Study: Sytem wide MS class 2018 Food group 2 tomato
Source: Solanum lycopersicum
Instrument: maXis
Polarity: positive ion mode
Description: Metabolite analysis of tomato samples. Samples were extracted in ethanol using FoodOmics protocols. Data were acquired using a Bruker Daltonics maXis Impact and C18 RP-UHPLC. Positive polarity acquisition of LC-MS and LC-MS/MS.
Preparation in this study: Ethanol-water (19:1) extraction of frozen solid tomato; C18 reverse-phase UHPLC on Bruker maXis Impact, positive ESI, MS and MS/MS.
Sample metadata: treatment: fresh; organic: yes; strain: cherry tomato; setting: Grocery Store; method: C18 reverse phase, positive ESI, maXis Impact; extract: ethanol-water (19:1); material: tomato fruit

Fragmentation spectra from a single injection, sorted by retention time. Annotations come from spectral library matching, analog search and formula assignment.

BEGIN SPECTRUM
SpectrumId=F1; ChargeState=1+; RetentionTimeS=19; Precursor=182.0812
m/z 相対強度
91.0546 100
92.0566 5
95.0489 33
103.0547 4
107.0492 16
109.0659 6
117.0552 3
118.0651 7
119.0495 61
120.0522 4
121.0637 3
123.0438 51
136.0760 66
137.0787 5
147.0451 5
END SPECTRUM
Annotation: Neutral formula C9H11NO3 ([M+H]+); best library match Tyrosine, SMILES NC(Cc1ccc(O)cc1)C(=O)O. Belongs to Organic acids and derivatives > Carboxylic acids and derivatives.
Peak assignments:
136.0760 C8H10NO+ tyrosine immonium
123.0438 C7H7O2+ loss of C2H5NO
119.0495 C8H7O+ loss of CH5NO2
118.0651 C8H8N+ loss of CH2O2 + H2O
117.0552 C5H9O3+ loss of C4H3N
107.0492 C7H7O+ hydroxybenzyl
103.0547 C8H7+ loss of CH5NO3
95.0489 C6H7O+ from *c1ccc(O)cc1
91.0546 C7H7+ benzyl/tropylium

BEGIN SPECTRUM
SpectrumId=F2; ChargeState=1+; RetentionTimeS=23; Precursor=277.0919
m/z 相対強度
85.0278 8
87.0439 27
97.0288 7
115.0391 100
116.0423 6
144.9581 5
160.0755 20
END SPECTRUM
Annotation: Tentative composition C11H17O8+. (p = 0.50).
Peak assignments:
115.0391 C5H7O3+ loss of C6H10O5
97.0288 C5H5O2+ loss of C6H12O6
87.0439 C4H7O2+ loss of C7H10O6
85.0278 C4H5O2+ loss of C7H12O6

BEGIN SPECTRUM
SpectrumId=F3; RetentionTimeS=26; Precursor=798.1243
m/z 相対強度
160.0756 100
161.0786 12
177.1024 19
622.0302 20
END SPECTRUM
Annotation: No confident match or formula.

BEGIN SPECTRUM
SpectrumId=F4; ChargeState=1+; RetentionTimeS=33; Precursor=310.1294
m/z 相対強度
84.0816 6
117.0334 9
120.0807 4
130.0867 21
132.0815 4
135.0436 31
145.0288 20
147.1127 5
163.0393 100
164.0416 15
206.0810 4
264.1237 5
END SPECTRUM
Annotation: Ion C15H20NO6+, likely [M+H]+ of C15H19NO6; structure open. (p = 0.93).
Peak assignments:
264.1237 C14H18NO4+ loss of CH2O2
206.0810 C11H12NO3+ loss of C4H8O3
163.0393 C9H7O3+ loss of C6H13NO3
145.0288 C9H5O2+ loss of C6H15NO4
135.0436 C8H7O2+ loss of C7H13NO4
130.0867 C6H12NO2+ loss of C9H8O4
120.0807 C8H10N+ loss of C7H10O6
117.0334 C8H5O+ loss of C7H15NO5
84.0816 C5H10N+

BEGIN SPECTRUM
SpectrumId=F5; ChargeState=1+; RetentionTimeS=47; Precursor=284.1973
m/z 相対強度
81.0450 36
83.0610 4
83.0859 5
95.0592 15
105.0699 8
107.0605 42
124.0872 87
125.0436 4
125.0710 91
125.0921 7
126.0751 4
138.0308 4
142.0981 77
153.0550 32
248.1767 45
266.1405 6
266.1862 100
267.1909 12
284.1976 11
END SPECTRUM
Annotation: Ion C14H26N3O3+, likely [M+H]+ of C14H25N3O3; structure open. (p = 0.98).
Peak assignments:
284.1976 C14H26N3O3+ precursor
266.1862 C14H24N3O2+ loss of H2O
153.0550 C8H9O3+ loss of C6H17N3
142.0981 C6H12N3O+ loss of C8H14O2
125.0710 C6H9N2O+ loss of C8H17NO2
124.0872 C6H10N3+ loss of C8H16O3
107.0605 C6H7N2+ loss of C8H19NO3
105.0699 C8H9+ loss of C6H17N3O3
83.0859 C6H11+
81.0450 C4H5N2+
Ranked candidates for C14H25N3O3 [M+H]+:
CCCCCC(O)CC(=O)NC(CO)Cc1cnc[nH]1 (in silico), p=0.07
CCC(O)CCCCC(=O)NC(CO)Cc1cnc[nH]1 (in silico), p=0.03
O=C(CCCCCCCO)NC(CO)Cc1cnc[nH]1 (in silico), p=0.03
not listed, p=0.87

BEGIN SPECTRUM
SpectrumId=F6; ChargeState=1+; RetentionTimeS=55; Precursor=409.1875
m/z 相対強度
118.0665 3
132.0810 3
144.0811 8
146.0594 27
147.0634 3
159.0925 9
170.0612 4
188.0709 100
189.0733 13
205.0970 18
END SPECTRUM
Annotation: Ion formula C22H25N4O4+; adduct and structure open. Likely class: Indoles and derivatives. (p = 0.99).
Peak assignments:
205.0970 C11H13N2O2+
188.0709 C11H10NO2+
159.0925 C10H11N2+
146.0594 C9H8NO+
144.0811 C10H10N+
Ranked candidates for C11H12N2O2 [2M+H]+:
Tryptophan, NC(Cc1c[nH]c2ccccc12)C(=O)O, p=0.30
not listed, p=0.70

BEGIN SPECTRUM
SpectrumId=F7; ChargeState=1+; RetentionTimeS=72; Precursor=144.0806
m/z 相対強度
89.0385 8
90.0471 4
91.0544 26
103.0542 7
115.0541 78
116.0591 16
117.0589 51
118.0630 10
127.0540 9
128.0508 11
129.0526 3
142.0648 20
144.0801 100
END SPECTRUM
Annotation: Ion formula C10H10N+; adduct and structure open. Likely class: Indoles and derivatives. (p = 1.00).
Peak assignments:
144.0801 C10H10N+ precursor
127.0540 C10H7+ loss of NH3
115.0541 C9H7+ loss of CH3N
103.0542 C8H7+ loss of C2H3N
91.0544 C7H7+ loss of C3H3N
89.0385 C7H5+ loss of C3H5N

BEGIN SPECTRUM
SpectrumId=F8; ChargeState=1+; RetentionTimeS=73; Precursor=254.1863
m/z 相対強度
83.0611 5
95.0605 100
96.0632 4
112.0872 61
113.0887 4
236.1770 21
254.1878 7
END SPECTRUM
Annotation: Ion C13H24N3O2+, likely [M+H]+ of C13H23N3O2; structure open. Likely class: Fatty Acyls. (p = 0.99).
Peak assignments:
254.1878 C13H24N3O2+ precursor
112.0872 C5H10N3+ loss of C8H14O2
95.0605 C5H7N2+ loss of C8H17NO2
83.0611 C4H7N2+ loss of C9H17NO2
Ranked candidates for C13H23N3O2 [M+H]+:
CCCCCC(O)CC(=O)NCCc1cnc[nH]1 (in silico), p=0.13
not listed, p=0.87

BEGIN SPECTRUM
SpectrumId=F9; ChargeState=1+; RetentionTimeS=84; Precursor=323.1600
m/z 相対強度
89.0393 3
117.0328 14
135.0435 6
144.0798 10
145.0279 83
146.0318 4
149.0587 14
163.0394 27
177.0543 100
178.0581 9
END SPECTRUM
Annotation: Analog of Feruloylputrescine (COc1cc(C=CC(=O)NCCCCN)ccc1O); mass difference +58.0055, +C2H2O2. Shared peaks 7, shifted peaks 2. Likely C16H22N2O5, observed as [M+H]+. The scaffold is a hypothesis.
Peak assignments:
177.0543 C10H9O3+ loss of C6H14N2O2
163.0394 C9H7O3+ loss of C7H16N2O2
145.0279 C9H5O2+ loss of C7H18N2O3
135.0435 C8H7O2+ loss of C8H16N2O3
117.0328 C8H5O+
89.0393 C7H5+

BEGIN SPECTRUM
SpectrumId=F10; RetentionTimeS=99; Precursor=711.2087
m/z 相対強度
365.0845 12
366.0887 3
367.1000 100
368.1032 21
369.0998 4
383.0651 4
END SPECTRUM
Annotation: Unassigned.

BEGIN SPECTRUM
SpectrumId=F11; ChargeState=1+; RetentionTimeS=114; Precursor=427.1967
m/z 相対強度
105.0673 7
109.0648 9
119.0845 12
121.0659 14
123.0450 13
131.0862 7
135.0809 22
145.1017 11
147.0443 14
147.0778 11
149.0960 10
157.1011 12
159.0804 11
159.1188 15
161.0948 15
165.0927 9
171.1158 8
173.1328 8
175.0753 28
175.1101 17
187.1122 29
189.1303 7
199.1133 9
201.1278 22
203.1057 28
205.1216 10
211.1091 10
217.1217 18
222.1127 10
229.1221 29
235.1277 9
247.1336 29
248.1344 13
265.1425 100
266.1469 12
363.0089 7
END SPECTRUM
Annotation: Ion formula C21H31O9+; adduct and structure open. (p = 0.98).
Peak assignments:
265.1425 C15H21O4+ loss of C6H10O5
247.1336 C15H19O3+ loss of C6H12O6
229.1221 C15H17O2+ loss of C6H14O7
217.1217 C14H17O2+
205.1216 C13H17O2+
203.1057 C13H15O2+
201.1278 C14H17O+
187.1122 C13H15O+
175.0753 C11H11O2+
173.1328 C13H17+
159.0804 C11H11O+
157.1011 C12H13+
149.0960 C10H13O+
147.0443 C9H7O2+
145.1017 C11H13+
135.0809 C9H11O+
131.0862 C10H11+
109.0648 C7H9O+

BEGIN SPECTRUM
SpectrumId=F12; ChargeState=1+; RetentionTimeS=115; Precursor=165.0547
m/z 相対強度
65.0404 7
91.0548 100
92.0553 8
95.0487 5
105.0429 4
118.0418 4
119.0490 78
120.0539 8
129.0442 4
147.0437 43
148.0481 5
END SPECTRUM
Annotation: Ion formula C9H9O3+; adduct and structure open. Likely class: Cinnamic acids and derivatives. (p = 1.00).
Peak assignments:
147.0437 C9H7O2+ loss of H2O
119.0490 C8H7O+ loss of CH2O2
95.0487 C6H7O+ loss of C3H2O2
91.0548 C7H7+ loss of C2H2O3

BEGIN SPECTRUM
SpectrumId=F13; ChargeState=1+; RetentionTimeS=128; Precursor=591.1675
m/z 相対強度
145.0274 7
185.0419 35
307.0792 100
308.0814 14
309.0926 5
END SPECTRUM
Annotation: Ion formula C26H32NaO14+; adduct and structure open. (p = 0.96).
Peak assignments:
307.0792 C13H16NaO7+
185.0419 C6H10NaO5+

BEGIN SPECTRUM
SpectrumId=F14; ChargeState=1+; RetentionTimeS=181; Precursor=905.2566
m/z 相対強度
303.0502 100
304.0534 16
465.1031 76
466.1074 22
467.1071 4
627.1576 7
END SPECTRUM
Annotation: Ion C38H49O25+, likely [M+H]+ of C38H48O25; structure open. Likely class: Flavonoids. (p = 0.97).
Peak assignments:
627.1576 C27H31O17+
465.1031 C21H21O12+
303.0502 C15H11O7+

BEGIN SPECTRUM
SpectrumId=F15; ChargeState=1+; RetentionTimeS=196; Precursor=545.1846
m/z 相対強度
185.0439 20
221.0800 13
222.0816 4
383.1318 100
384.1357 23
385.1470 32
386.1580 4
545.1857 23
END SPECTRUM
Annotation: Ion C22H34NaO14+, likely [M+Na]+ of C22H34O14; structure open. (p = 0.98).
Peak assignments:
545.1857 C22H34NaO14+ precursor
385.1470 C16H26NaO9+ loss of C6H8O5
383.1318 C16H24NaO9+ loss of C6H10O5
221.0800 C12H13O4+
185.0439 C8H9O5+

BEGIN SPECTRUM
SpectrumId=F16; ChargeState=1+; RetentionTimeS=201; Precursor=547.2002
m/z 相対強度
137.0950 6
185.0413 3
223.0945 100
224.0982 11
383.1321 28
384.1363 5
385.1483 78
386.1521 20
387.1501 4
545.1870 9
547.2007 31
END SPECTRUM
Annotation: Ion C22H36NaO14+, likely [M+Na]+ of C22H36O14; structure open. (p = 0.98).
Peak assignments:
547.2007 C22H36NaO14+ precursor
383.1321 C16H24NaO9+ loss of C6H12O5
223.0945 C10H16NaO4+

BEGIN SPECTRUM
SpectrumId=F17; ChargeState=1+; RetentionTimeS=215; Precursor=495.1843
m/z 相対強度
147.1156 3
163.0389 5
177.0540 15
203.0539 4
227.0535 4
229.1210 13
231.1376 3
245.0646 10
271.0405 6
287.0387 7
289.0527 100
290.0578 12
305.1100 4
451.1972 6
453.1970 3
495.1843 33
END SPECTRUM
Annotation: Ion C22H32NaO11+, likely [M+Na]+ of C22H32O11; structure open. (p = 0.97).
Peak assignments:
495.1843 C22H32NaO11+ precursor
289.0527 C9H14NaO9+
287.0387 C11H11O9+
245.0646 C10H13O7+
177.0540 C10H9O3+
163.0389 C9H7O3+

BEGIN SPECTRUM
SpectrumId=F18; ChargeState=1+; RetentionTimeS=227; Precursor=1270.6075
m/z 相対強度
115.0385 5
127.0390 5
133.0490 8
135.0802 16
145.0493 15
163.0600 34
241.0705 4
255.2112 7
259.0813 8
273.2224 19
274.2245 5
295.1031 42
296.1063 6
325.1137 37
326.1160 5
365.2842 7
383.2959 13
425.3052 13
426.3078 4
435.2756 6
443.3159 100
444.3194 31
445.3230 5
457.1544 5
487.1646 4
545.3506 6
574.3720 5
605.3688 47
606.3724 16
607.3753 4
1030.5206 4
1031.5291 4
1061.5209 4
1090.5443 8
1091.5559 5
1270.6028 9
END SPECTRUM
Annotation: Ion formula C58H96NO29+; adduct and structure open. Likely class: Steroids and steroid derivatives. (p = 0.95).
Peak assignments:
1270.6028 C58H96NO29+ precursor
1090.5443 C52H84NO23+ loss of C6H12O6
1061.5209 C44H85O28+
1030.5206 C50H80NO21+
457.1544 C17H29O14+
443.3159 C28H43O4+
435.2756 C25H39O6+
425.3052 C28H41O3+
365.2842 C26H37O+
325.1137 C12H21O10+
295.1031 C11H19O9+
259.0813 C11H15O7+
255.2112 C19H27+
163.0600 C6H11O5+
145.0493 C6H9O4+
135.0802 C9H11O+
133.0490 C5H9O4+
127.0390 C6H7O3+
115.0385 C5H7O3+
Ranked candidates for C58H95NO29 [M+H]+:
Esculeoside A, CC(=O)OC1CC(COC2OC(CO)C(O)C(O)C2O)CNC12OC1CC3C4CCC5CC(OC6OC(CO)C(OC7OC(CO)C(O)C(OC8OCC(O)C(O)C8O)C7OC7OC(CO)C(O)C(O)C7O)C(O)C6O)CCC5(C)C4CCC3(C)C1C2C, p=0.30
CC(=O)OC1C(OC2OC(CO)C(O)C(O)C2O)C(C)CNC12OC1CC3C4CCC5CC(OC6OC(CO)C(OC7OC(CO)C(O)C(OC8OCC(O)C(O)C8O)C7OC7OC(CO)C(O)C(O)C7O)C(O)C6O)CCC5(C)C4CCC3(C)C1C2C, p=0.04
not listed, p=0.66
